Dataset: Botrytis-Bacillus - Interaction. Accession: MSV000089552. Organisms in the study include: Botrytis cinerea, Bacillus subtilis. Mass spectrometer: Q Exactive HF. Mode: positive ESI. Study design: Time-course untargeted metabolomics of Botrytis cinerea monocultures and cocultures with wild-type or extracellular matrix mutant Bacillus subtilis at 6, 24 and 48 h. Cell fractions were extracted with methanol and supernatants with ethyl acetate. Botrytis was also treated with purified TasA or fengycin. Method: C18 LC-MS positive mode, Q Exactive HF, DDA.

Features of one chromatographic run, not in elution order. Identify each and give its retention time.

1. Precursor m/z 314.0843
strong (>30%): 296.0738 [C11H15NNaO7+ loss of H2O] 314.0844 [C11H17NNaO8+ precursor]
medium (5-30%): 224.0528 [C8H11NNaO5+ loss of C3H6O3] 278.0622
weak (<5%): 97.0288 [C5H5O2+] 136.0619 152.0319 [C5H7NNaO3+] 152.0556 185.0420 [C6H10NaO5+]
Interpretation: Ion formula C11H17NNaO8+; adduct and structure open. (p = 0.99). Retention 19 s.

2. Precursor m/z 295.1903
strong (>30%): 57.0706 [C4H9+] 83.0863 [C6H11+] 101.0233 [C4H5O3+] 137.0598 [C8H9O2+] 165.0553 [C9H9O3+] 193.1223 [C12H17O2+] 217.9064
medium (5-30%): 133.1014 [C10H13+] 175.1115 [C12H15O+] 179.1062 [C11H15O2+] 183.0650 [C9H11O4+] 221.1162 249.1844 [C16H25O2+ loss of CH2O2] 267.1944
Interpretation: Ion formula C17H27O4+; adduct and structure open. (p = 0.99). Retention 313 s.
Ranked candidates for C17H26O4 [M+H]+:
CC(C)(C)C1=CC(O)(CCC(=O)O)C=C(C(C)(C)C)C1=O: 14%
something else: 86%

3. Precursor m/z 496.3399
strong (>30%): 184.0735 [C5H15NO4P+]
medium (5-30%): 60.0814 [C3H10N+] 86.0967 [C5H12N+] 125.0000 [C2H6O4P+] 218.2518 218.2785
weak (<5%): 106.0080 340.9142
Interpretation: Ion formula C24H51NO7P+; adduct and structure open. (p = 1.00). Retention 330 s.

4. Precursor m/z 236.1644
strong (>30%): 121.0888 [C8H11N+•] 190.1591 [C13H20N+ loss of CH2O2]
medium (5-30%): 122.0965 [C8H12N+] 134.0966 [C9H12N+] 148.1120 [C10H14N+ loss of C4H8O2] 236.1649 [C14H22NO2+ precursor]
Interpretation: Ion C14H22NO2+, likely [M+H]+ of C14H21NO2; structure open. (p = 1.00). Retention 306 s.
Ranked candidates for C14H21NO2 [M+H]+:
2-(2,6-dimethylanilino)-4-methylpentanoic acid, Cc1cccc(C)c1NC(CC(C)C)C(=O)O: 11%
2-(3,5-dimethylanilino)-4-methylpentanoic acid, Cc1cc(C)cc(NC(CC(C)C)C(=O)O)c1: 6%
something else: 83%

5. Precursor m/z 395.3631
strong (>30%): 197.2012 [C12H25N2+] 377.3529 [C24H45N2O+ loss of H2O] 395.3628 [C24H47N2O2+ precursor]
medium (5-30%): 180.1749 [C12H22N+] 198.1852 [C12H24NO+]
weak (<5%): 69.0704 [C5H9+] 81.0704 83.0859 93.0707 163.1482
Interpretation: Tentative composition C24H47N2O2+. (p = 0.78). Retention 326 s.

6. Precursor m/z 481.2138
strong (>30%): 70.0658 [C4H8N+] 204.0977 [C7H14N3O4+] 256.1290 [C11H18N3O4+] 319.1609 [C12H23N4O6+] 463.2037 [C18H31N4O10+ loss of H2O] 481.2138 [C18H33N4O11+ precursor]
medium (5-30%): 114.0915 [C6H12NO+] 116.0708 [C5H10NO2+] 180.1016 [C10H14NO2+] 198.1123 [C10H16NO3+] 198.9854 238.1185 [C11H16N3O3+] 258.1445 [C11H20N3O4+] 317.1820 [C13H25N4O5+]
Interpretation: Ion C18H33N4O11+, likely [M+H]+ of C18H32N4O11; structure open. (p = 0.94). Retention 19 s.

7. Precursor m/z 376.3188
strong (>30%): 376.3174 [C22H43NNaO2+ precursor]
medium (5-30%): 69.0705 [C5H9+] 74.0968 [C4H12N+] 110.9281 230.2794 335.1652
Interpretation: Ion formula C22H43NNaO2+; adduct and structure open. Another ion of the same compound would help confirm this. (p = 0.98). Retention 370 s.

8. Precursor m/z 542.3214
strong (>30%): 104.1074 [C5H14NO+] 483.2481 [C23H41NaO7P+ loss of C3H9N]
medium (5-30%): 86.0970 [C5H12N+] 146.9816 [C2H5NaO4P+] 337.2736 [C21H37O3+]
weak (<5%): 71.0735 81.0703 95.0858 303.3211 483.1728
Interpretation: Ion C26H50NNaO7P+, likely [M+Na]+ of C26H50NO7P; structure open. (p = 0.99). Retention 326 s.

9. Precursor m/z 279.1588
strong (>30%): 57.0706 [C4H9+] 149.0233 [C8H5O3+]
medium (5-30%): 219.1853
Interpretation: Ion C16H23O4+, likely [M+H]+ of C16H22O4; structure open. (p = 0.97). Retention 350 s.
Ranked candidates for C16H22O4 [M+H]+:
Dibutyl phthalate, CCCCOC(=O)c1ccccc1C(=O)OCCCC: 30%
Diisobutyl phthalate, CC(C)COC(=O)c1ccccc1C(=O)OCC(C)C: 20%
MEHP, CCCCC(CC)COC(=O)c1ccccc1C(=O)O: 7%
Octyl hydrogen phthalate, CCCCCCCCOC(=O)c1ccccc1C(=O)O: 3%
something else: 40%

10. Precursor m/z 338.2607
strong (>30%): 91.0546 [C7H7+] 210.2216 [C14H28N+] 302.2843 [C21H36N+ loss of HCl] 338.2622 [C21H37ClN+ precursor]
medium (5-30%): 58.0658 [C3H8N+] 72.8767 168.1058 224.1236 246.1972 262.0763 330.6776
Interpretation: Ion formula C21H37ClN+; adduct and structure open. Class: Benzene and substituted derivatives. (p = 1.00). Retention 286 s.

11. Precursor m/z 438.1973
strong (>30%): 86.0969 [C5H12N+] 230.1389 [C11H20NO4+] 258.1336 [C12H20NO5+] 276.1443 [C12H22NO6+] 420.1848
medium (5-30%): 81.0340 [C5H5O+] 88.0395 [C3H6NO2+] 97.0288 [C5H5O2+] 99.0441 [C5H7O2+] 117.0546 [C5H9O3+] 132.1014 [C6H14NO2+] 212.1272 275.1349 402.1744
Interpretation: Ion formula C18H32NO11+; adduct and structure open. (p = 0.99). Retention 99 s.

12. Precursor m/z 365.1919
strong (>30%): 86.0605 [C4H8NO+] 86.0969 [C5H12N+] 128.1072 [C7H14NO+] 245.1493 [C11H21N2O4+] 281.1505 [C14H21N2O4+ loss of CH8O4]
medium (5-30%): 58.0657 [C3H8N+] 85.0287 [C4H5O2+] 122.0603 [C7H8NO+] 132.1018 [C6H14NO2+] 164.1069 [C10H14NO+] 199.1441 [C10H19N2O2+] 203.1395 [C9H19N2O3+] 224.0245 235.1444 [C13H19N2O2+]
Interpretation: Ion C15H29N2O8+, likely [M+H]+ of C15H28N2O8; structure open. Class: Carboxylic acids and derivatives. (p = 0.93). Retention 27 s.

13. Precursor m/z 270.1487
strong (>30%): 121.0887 [C8H11N+•] 224.1434 [C16H18N+ loss of CH2O2]
medium (5-30%): 103.0547 [C8H7+] 122.0964 [C8H12N+] 131.0492 [C9H7O+] 146.0962 [C10H12N+] 224.0311 270.1497 [C17H20NO2+ precursor]
weak (<5%): 107.0494 [C7H7O+] 134.0960
Interpretation: Ion C17H20NO2+, likely [M+H]+ of C17H19NO2; structure open. Class: Carboxylic acids and derivatives. (p = 1.00). Retention 314 s.
Ranked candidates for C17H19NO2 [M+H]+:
Cc1cc(C)cc(NC(Cc2ccccc2)C(=O)O)c1 (in silico): 12%
2-(3,4-dimethylanilino)-3-phenylpropanoic acid, Cc1ccc(NC(Cc2ccccc2)C(=O)O)cc1C: 3%
2-(2,6-dimethylanilino)-3-phenylpropanoic acid, Cc1cccc(C)c1NC(Cc1ccccc1)C(=O)O: 3%
something else: 82%

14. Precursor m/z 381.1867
strong (>30%): 86.0970 [C5H12N+] 114.0916 [C6H12NO+] 128.1070 [C7H14NO+] 261.1447 [C11H21N2O5+]
medium (5-30%): 72.0815 [C4H10N+] 85.0287 [C4H5O2+] 116.0707 [C5H10NO2+] 132.1015 [C6H14NO2+] 173.1283 [C8H17N2O2+] 215.1381 219.1334 [C9H19N2O4+] 230.1378 243.1326 297.1449 [C14H21N2O5+ loss of CH8O4]
Interpretation: Ion C15H29N2O9+, likely [M+H]+ of C15H28N2O9; structure open. (p = 0.92). Retention 24 s.

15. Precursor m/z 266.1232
strong (>30%): 98.0604 [C5H8NO+] 230.1021 [C10H16NO5+ loss of 2 H2O] 248.1127 [C10H18NO6+ loss of H2O]
medium (5-30%): 86.0605 [C4H8NO+] 87.0445 97.0288 [C5H5O2+] 104.0709 [C4H10NO2+] 116.0708 [C5H10NO2+] 128.0708 [C6H10NO2+] 182.0812 [C9H12NO3+ loss of CH8O4] 194.0812 [C10H12NO3+ loss of H8O4] 212.0919 [C10H14NO4+ loss of 3 H2O] 266.1254 [C10H20NO7+ precursor]
weak (<5%): 127.0389 [C6H7O3+]
Interpretation: Level 3: related to the [M+H]+ ion of a known compound, O=CC(NCC(O)CO)C(O)C(O)C(O)CO, with +C (+12.0000 Da). That gives C10H19NO7 ([M+H]+). Treat the relationship as a lead only. Retention 20 s.

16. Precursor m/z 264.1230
strong (>30%): 120.0809 [C8H10N+] 132.0807 [C9H10N+] 264.1229 [C14H18NO4+ precursor]
medium (5-30%): 84.0448 [C4H6NO+] 85.0289 [C4H5O2+] 91.0547 [C7H7+] 105.0701 [C8H9+] 130.0651 [C9H8N+] 134.0967 [C9H12N+] 144.0805 [C10H10N+] 162.0912 [C10H12NO+] 186.0915 [C12H12NO+ loss of C2H6O3] 224.1261 251.8887
Interpretation: Ion formula C14H18NO4+; adduct and structure open. (p = 0.99). Retention 26 s.

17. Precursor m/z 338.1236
strong (>30%): 320.1127 [C16H18NO6+ loss of H2O]
medium (5-30%): 87.0443 [C4H7O2+] 188.0706 [C11H10NO2+] 204.0655 [C11H10NO3+] 206.7556 224.0988 224.1221 234.0748 290.1019 [C15H16NO5+ loss of CH4O2]
weak (<5%): 120.0805 [C8H10N+] 230.0817 [C13H12NO3+]
Interpretation: Ion formula C16H20NO7+; adduct and structure open. (p = 0.99). Retention 105 s.
